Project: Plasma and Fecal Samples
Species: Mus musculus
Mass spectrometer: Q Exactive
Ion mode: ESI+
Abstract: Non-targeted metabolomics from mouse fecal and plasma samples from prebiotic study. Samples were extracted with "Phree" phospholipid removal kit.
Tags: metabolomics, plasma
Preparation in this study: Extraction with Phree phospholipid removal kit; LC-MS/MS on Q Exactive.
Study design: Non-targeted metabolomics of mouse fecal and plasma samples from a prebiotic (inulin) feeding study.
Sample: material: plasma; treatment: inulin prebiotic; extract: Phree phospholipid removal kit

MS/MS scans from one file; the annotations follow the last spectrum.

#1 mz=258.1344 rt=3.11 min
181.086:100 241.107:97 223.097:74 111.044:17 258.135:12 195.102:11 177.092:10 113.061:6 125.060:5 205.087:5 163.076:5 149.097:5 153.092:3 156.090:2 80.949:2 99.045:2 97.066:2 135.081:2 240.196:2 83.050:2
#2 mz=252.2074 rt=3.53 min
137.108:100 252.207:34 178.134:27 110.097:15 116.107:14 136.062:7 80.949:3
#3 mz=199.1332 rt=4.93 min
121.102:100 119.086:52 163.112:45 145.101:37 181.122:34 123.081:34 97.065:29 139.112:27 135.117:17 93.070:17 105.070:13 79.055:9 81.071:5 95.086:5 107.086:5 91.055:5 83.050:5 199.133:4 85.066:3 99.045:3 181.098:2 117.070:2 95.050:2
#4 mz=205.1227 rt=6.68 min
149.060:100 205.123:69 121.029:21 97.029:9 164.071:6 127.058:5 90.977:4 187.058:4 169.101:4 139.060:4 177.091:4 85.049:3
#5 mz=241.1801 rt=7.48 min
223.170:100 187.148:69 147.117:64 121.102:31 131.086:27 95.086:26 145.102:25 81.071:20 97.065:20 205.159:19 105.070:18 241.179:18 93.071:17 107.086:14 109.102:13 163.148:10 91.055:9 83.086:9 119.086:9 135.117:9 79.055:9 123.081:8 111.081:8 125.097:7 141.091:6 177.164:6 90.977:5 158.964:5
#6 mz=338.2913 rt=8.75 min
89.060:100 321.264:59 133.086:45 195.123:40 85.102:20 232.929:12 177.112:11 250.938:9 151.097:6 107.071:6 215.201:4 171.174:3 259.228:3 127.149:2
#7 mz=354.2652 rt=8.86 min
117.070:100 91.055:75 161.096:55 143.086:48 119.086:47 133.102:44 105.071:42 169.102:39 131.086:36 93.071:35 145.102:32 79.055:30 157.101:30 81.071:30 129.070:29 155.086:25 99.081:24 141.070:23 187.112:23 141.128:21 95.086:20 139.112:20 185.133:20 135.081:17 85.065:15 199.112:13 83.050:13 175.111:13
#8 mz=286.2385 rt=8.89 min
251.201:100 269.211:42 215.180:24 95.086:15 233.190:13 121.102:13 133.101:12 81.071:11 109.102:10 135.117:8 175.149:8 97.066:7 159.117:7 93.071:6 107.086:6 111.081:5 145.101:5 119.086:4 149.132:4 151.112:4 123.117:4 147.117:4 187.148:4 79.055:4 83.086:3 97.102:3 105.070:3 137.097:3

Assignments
1 (258.1344): Fragments: 241.107 C12H17O5+, 223.097 C12H15O4+, 181.086 C10H13O3+. Composition C12H20NO5+; not identified further. Estimated probability 1.00.
2 (252.2074): Ion C14H26N3O+; neutral C14H25N3O, RDBE 4; structure open.
3 (199.1332): Peaks explained: 163.112 C11H15O+, 121.102 C9H13+, 119.086 C9H11+. Composition C11H19O3+; not identified further. Estimated probability 1.00.
4 (205.1227): Composition C13H17O2+; not identified further. May be an in-source fragment.
5 (241.1801): Composition C14H25O3+; not identified further.
6 (338.2913): Fragments: 321.264 C17H37O5+, 195.123 C8H19O5+, 85.102 C6H13+. Ion C17H40NO5+, likely [M+NH4]+ of C17H36O5; structure open. Likely class: Organooxygen compounds. Estimated probability 1.00.
Ranked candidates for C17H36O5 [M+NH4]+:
2-[2-[2-(2-nonoxyethoxy)ethoxy]ethoxy]ethanol, CCCCCCCCCOCCOCCOCCOCCO, p=34%
2-[2-[2-[2-(7-methyloctoxy)ethoxy]ethoxy]ethoxy]ethanol, CC(C)CCCCCCOCCOCCOCCOCCO, p=6%
none of these, p=60%
7 (354.2652): Composition C20H36NO4+; not identified further.
8 (286.2385): Composition C16H32NO3+; not identified further.
